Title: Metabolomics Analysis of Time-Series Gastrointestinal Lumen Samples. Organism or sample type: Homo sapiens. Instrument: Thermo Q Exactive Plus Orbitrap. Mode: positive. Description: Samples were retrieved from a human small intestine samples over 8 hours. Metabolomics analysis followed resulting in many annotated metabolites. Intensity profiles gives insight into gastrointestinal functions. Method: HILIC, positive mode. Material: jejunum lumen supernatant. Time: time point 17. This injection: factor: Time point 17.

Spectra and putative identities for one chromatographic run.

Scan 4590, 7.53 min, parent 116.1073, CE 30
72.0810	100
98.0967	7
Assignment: Ion formula C6H14NO+; adduct and structure open.
Peaks:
98.0967 = C6H12N+ loss of H2O
72.0810 = C4H10N+ loss of C2H4O

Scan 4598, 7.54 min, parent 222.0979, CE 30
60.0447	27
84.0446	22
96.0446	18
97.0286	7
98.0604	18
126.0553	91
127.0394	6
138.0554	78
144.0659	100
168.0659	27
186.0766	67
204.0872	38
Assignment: [M+H]+, C8H15NO6, CC(O)=NC1C(O)OC(CO)C(O)C1O, N-acetylglucosamine [level 2] Ambiguous: N-Acetyl-D-Mannosamine (CC(=O)NC(C=O)C(O)C(O)C(O)CO) fits too. Compound class: Organic oxygen compounds > Organooxygen compounds.
Peaks:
204.0872 = C8H14NO5+ loss of H2O
186.0766 = C8H12NO4+ loss of 2 H2O
168.0659 = C8H10NO3+ loss of 3 H2O
144.0659 = C6H10NO3+ loss of C2H6O3
138.0554 = C7H8NO2+ loss of CH8O4
127.0394 = C6H7O3+ loss of C2H9NO3
126.0553 = C6H8NO2+ loss of C2H8O4
98.0604 = C5H8NO+
97.0286 = C5H5O2+
96.0446 = C5H6NO+
84.0446 = C4H6NO+
60.0447 = C2H6NO+

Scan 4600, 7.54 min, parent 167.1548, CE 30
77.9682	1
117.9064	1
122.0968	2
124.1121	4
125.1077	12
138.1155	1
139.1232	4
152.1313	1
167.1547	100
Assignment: Ion formula C10H19N2+; adduct and structure open.
Peaks:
167.1547 = C10H19N2+ (precursor)
139.1232 = C8H15N2+ loss of C2H4
125.1077 = C7H13N2+ loss of C3H6
124.1121 = C8H14N+ loss of C2H5N
122.0968 = C8H12N+ loss of C2H7N

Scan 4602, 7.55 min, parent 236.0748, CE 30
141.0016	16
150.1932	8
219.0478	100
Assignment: Ion formula C12H14NO2S+; adduct and structure open.
Peaks:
219.0478 = C12H11O2S+ loss of NH3
141.0016 = C6H5O2S+ loss of C6H9N

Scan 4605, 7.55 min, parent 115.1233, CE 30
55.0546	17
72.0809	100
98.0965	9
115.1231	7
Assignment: Ion C6H15N2+, likely [M+H]+ of C6H14N2; structure open.
Chance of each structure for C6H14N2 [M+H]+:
4% 2,4,5-trimethylimidazolidine, CC1NC(C)C(C)N1
4% 2-methyl-1,3-diazepane, CC1NCCCCN1
4% N'-ethenylbutane-1,4-diamine, C=CNCCCCN
3% 2-(aziridin-1-yl)-2-methylpropan-1-amine, CC(C)(CN)N1CC1
85% other
Peaks:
115.1231 = C6H15N2+ (precursor)
98.0965 = C6H12N+ loss of NH3
72.0809 = C4H10N+ loss of C2H5N
55.0546 = C4H7+ loss of C2H8N2

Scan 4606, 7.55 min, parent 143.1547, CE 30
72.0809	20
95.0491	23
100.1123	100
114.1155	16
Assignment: Ion formula C8H19N2+; adduct and structure open.
Peaks:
100.1123 = C6H14N+ loss of C2H5N
72.0809 = C4H10N+ loss of C4H9N

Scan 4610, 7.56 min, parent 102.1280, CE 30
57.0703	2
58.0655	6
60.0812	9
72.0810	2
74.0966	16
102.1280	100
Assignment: Ion formula C6H16N+; adduct and structure open. Likely class: Organonitrogen compounds.
Peaks:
102.1280 = C6H16N+ (precursor)
74.0966 = C4H12N+ loss of C2H4
72.0810 = C4H10N+ loss of C2H6
60.0812 = C3H10N+ loss of C3H6
58.0655 = C3H8N+ loss of C3H8
57.0703 = C4H9+ loss of C2H7N

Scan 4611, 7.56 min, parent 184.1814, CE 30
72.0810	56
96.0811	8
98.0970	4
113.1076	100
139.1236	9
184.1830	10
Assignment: Ion formula C10H22N3+; adduct and structure open.
Peaks:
184.1830 = C10H22N3+ (precursor)
139.1236 = C8H15N2+ loss of C2H7N
113.1076 = C6H13N2+ loss of C4H9N
98.0970 = C6H12N+ loss of C4H10N2
96.0811 = C6H10N+ loss of C4H12N2
72.0810 = C4H10N+

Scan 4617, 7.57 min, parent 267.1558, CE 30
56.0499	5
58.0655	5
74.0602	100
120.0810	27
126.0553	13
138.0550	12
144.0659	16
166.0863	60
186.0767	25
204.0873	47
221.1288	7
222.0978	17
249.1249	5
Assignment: Ion formula probably C10H23N2O6+.
Peaks:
222.0978 = C8H16NO6+ loss of C2H7N
204.0873 = C8H14NO5+ loss of C2H9NO
186.0767 = C8H12NO4+ loss of C2H11NO2
166.0863 = C9H12NO2+
144.0659 = C6H10NO3+
138.0550 = C7H8NO2+
126.0553 = C6H8NO2+
120.0810 = C8H10N+
74.0602 = C3H8NO+
58.0655 = C3H8N+
56.0499 = C3H6N+

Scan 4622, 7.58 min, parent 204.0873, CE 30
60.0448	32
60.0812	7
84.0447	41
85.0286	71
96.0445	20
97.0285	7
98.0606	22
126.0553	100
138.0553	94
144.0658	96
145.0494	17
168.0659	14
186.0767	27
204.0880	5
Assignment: Ion formula C8H14NO5+; adduct and structure open. Likely class: Organooxygen compounds.
Peaks:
204.0880 = C8H14NO5+ (precursor)
186.0767 = C8H12NO4+ loss of H2O
168.0659 = C8H10NO3+ loss of 2 H2O
145.0494 = C6H9O4+ loss of C2H5NO
144.0658 = C6H10NO3+ loss of C2H4O2
138.0553 = C7H8NO2+ loss of CH6O3
126.0553 = C6H8NO2+ loss of C2H6O3
98.0606 = C5H8NO+
97.0285 = C5H5O2+
96.0445 = C5H6NO+
85.0286 = C4H5O2+
84.0447 = C4H6NO+
60.0812 = C3H10N+
60.0448 = C2H6NO+

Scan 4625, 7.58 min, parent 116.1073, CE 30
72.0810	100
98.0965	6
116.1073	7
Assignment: Ion formula C6H14NO+; adduct and structure open.
Peaks:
116.1073 = C6H14NO+ (precursor)
98.0965 = C6H12N+ loss of H2O
72.0810 = C4H10N+ loss of C2H4O

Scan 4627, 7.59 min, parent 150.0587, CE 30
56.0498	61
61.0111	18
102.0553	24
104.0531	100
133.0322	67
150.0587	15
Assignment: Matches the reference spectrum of Methionine. Formula C5H11NO2S, ion [M+H]+, structure CSCCC(N)C(=O)O. Stereochemistry is not determined. (Organic acids and derivatives / Carboxylic acids and derivatives).
Peaks:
150.0587 = C5H12NO2S+ (precursor)
133.0322 = C5H9O2S+ loss of NH3
104.0531 = C4H10NS+ loss of CH2O2
102.0553 = C4H8NO2+ loss of CH4S
61.0111 = C2H5S+ loss of C3H7NO2
56.0498 = C3H6N+ loss of C2H6O2S

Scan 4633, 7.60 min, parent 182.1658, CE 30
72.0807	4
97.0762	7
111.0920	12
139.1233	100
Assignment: Ion C10H20N3+, likely [M+H]+ of C10H19N3; structure open.
Peaks:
139.1233 = C8H15N2+ loss of C2H5N
111.0920 = C6H11N2+ loss of C4H9N
97.0762 = C5H9N2+ loss of C5H11N
72.0807 = C4H10N+

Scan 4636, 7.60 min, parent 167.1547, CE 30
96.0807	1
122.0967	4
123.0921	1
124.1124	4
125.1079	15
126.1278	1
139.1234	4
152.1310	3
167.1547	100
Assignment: Ion formula C10H19N2+; adduct and structure open.
Peaks:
167.1547 = C10H19N2+ (precursor)
139.1234 = C8H15N2+ loss of C2H4
126.1278 = C8H16N+ loss of C2H3N
125.1079 = C7H13N2+ loss of C3H6
124.1124 = C8H14N+ loss of C2H5N
123.0921 = C7H11N2+ loss of C3H8
122.0967 = C8H12N+ loss of C2H7N
96.0807 = C6H10N+ loss of C4H9N

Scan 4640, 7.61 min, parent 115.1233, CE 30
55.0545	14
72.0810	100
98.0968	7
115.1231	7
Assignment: Ion C6H15N2+, likely [M+H]+ of C6H14N2; structure open.
Chance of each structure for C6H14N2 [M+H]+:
4% 2,4,5-trimethylimidazolidine, CC1NC(C)C(C)N1
4% 2-methyl-1,3-diazepane, CC1NCCCCN1
4% N'-ethenylbutane-1,4-diamine, C=CNCCCCN
3% 2-(aziridin-1-yl)-2-methylpropan-1-amine, CC(C)(CN)N1CC1
85% other
Peaks:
115.1231 = C6H15N2+ (precursor)
98.0968 = C6H12N+ loss of NH3
72.0810 = C4H10N+ loss of C2H5N
55.0545 = C4H7+ loss of C2H8N2

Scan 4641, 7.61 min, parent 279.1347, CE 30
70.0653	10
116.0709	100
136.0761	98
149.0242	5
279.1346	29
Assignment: Neutral formula C14H18N2O4 ([M+H]+); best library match tyrosyl-proline, SMILES NC(Cc1ccc(O)cc1)C(=O)N1CCCC1C(=O)O. Belongs to Carboxylic acids and derivatives.
Peaks:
279.1346 = C14H19N2O4+ (precursor)
149.0242 = C8H5O3+
136.0761 = C8H10NO+ tyrosine immonium
116.0709 = C5H10NO2+ (piece *N1CCCC1C(=O)O)
70.0653 = C4H8N+ pyrrolinium (proline/pyrrolidine immonium)

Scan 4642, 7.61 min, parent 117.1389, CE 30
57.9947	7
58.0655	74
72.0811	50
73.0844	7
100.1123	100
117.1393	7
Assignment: Ion C6H17N2+, likely [M+H]+ of C6H16N2; structure open. Likely class: Organonitrogen compounds.
Peaks:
117.1393 = C6H17N2+ (precursor)
100.1123 = C6H14N+ loss of NH3
72.0811 = C4H10N+ loss of C2H7N
58.0655 = C3H8N+ loss of C3H9N

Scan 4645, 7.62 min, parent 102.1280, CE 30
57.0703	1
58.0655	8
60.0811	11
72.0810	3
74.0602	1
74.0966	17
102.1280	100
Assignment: Ion formula C6H16N+; adduct and structure open. Likely class: Organonitrogen compounds.
Peaks:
102.1280 = C6H16N+ (precursor)
74.0966 = C4H12N+ loss of C2H4
72.0810 = C4H10N+ loss of C2H6
60.0811 = C3H10N+ loss of C3H6
58.0655 = C3H8N+ loss of C3H8
57.0703 = C4H9+ loss of C2H7N

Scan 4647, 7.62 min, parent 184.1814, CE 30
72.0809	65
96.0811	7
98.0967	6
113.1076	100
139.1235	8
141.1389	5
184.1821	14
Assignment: Ion formula C10H22N3+; adduct and structure open.
Peaks:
184.1821 = C10H22N3+ (precursor)
141.1389 = C8H17N2+ loss of C2H5N
139.1235 = C8H15N2+ loss of C2H7N
113.1076 = C6H13N2+ loss of C4H9N
98.0967 = C6H12N+ loss of C4H10N2
96.0811 = C6H10N+ loss of C4H12N2
72.0809 = C4H10N+

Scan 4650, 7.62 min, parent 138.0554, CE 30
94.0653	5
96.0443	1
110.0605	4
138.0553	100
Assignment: Ion formula C7H8NO2+; adduct and structure open. May be an in-source fragment.
Peaks:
138.0553 = C7H8NO2+ (precursor)
110.0605 = C6H8NO+ loss of CO
96.0443 = C5H6NO+ loss of C2H2O
94.0653 = C6H8N+ loss of CO2

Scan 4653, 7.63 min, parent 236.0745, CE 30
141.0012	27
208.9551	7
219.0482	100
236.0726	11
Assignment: Ion formula C12H14NO2S+; adduct and structure open.
Peaks:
236.0726 = C12H14NO2S+ (precursor)
219.0482 = C12H11O2S+ loss of NH3
141.0012 = C6H5O2S+ loss of C6H9N

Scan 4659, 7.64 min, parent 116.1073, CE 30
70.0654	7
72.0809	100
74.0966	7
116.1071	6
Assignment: Ion formula C6H14NO+; adduct and structure open.
Peaks:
116.1071 = C6H14NO+ (precursor)
74.0966 = C4H12N+ loss of C2H2O
72.0809 = C4H10N+ loss of C2H4O
70.0654 = C4H8N+ loss of C2H6O

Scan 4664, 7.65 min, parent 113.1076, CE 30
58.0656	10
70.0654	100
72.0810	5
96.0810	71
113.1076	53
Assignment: Ion formula C6H13N2+; adduct and structure open.
Peaks:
113.1076 = C6H13N2+ (precursor)
96.0810 = C6H10N+ loss of NH3
72.0810 = C4H10N+ loss of C2H3N
70.0654 = C4H8N+ loss of C2H5N
58.0656 = C3H8N+ loss of C3H5N

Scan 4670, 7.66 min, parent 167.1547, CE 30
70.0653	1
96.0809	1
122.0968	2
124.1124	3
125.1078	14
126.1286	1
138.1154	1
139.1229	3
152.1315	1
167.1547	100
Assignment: Ion formula C10H19N2+; adduct and structure open.
Peaks:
167.1547 = C10H19N2+ (precursor)
139.1229 = C8H15N2+ loss of C2H4
126.1286 = C8H16N+ loss of C2H3N
125.1078 = C7H13N2+ loss of C3H6
124.1124 = C8H14N+ loss of C2H5N
122.0968 = C8H12N+ loss of C2H7N
96.0809 = C6H10N+ loss of C4H9N
70.0653 = C4H8N+ loss of C6H11N

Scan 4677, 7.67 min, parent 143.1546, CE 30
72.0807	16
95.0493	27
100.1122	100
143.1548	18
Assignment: Ion formula C8H19N2+; adduct and structure open.
Peaks:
143.1548 = C8H19N2+ (precursor)
100.1122 = C6H14N+ loss of C2H5N
72.0807 = C4H10N+ loss of C4H9N

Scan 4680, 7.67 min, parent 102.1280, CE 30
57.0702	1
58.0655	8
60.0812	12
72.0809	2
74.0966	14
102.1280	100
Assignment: Ion formula C6H16N+; adduct and structure open. Likely class: Organonitrogen compounds.
Peaks:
102.1280 = C6H16N+ (precursor)
74.0966 = C4H12N+ loss of C2H4
72.0809 = C4H10N+ loss of C2H6
60.0812 = C3H10N+ loss of C3H6
58.0655 = C3H8N+ loss of C3H8
57.0702 = C4H9+ loss of C2H7N

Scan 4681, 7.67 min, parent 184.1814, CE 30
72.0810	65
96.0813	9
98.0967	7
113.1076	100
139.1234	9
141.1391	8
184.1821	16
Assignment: Ion formula C10H22N3+; adduct and structure open.
Peaks:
184.1821 = C10H22N3+ (precursor)
141.1391 = C8H17N2+ loss of C2H5N
139.1234 = C8H15N2+ loss of C2H7N
113.1076 = C6H13N2+ loss of C4H9N
98.0967 = C6H12N+ loss of C4H10N2
96.0813 = C6H10N+ loss of C4H12N2
72.0810 = C4H10N+

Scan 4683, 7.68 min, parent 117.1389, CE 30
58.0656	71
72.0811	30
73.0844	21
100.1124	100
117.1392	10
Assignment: Ion C6H17N2+, likely [M+H]+ of C6H16N2; structure open. Likely class: Organonitrogen compounds.
Peaks:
117.1392 = C6H17N2+ (precursor)
100.1124 = C6H14N+ loss of NH3
72.0811 = C4H10N+ loss of C2H7N
58.0656 = C3H8N+ loss of C3H9N

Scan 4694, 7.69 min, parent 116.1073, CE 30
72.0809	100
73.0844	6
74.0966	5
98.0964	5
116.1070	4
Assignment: Ion formula C6H14NO+; adduct and structure open.
Peaks:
116.1070 = C6H14NO+ (precursor)
98.0964 = C6H12N+ loss of H2O
74.0966 = C4H12N+ loss of C2H2O
72.0809 = C4H10N+ loss of C2H4O

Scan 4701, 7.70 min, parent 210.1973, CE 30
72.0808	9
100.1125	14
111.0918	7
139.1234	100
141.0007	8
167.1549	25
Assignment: Ion formula C12H24N3+; adduct and structure open.
Peaks:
167.1549 = C10H19N2+ loss of C2H5N
139.1234 = C8H15N2+ loss of C4H9N
111.0918 = C6H11N2+ loss of C6H13N
100.1125 = C6H14N+
72.0808 = C4H10N+
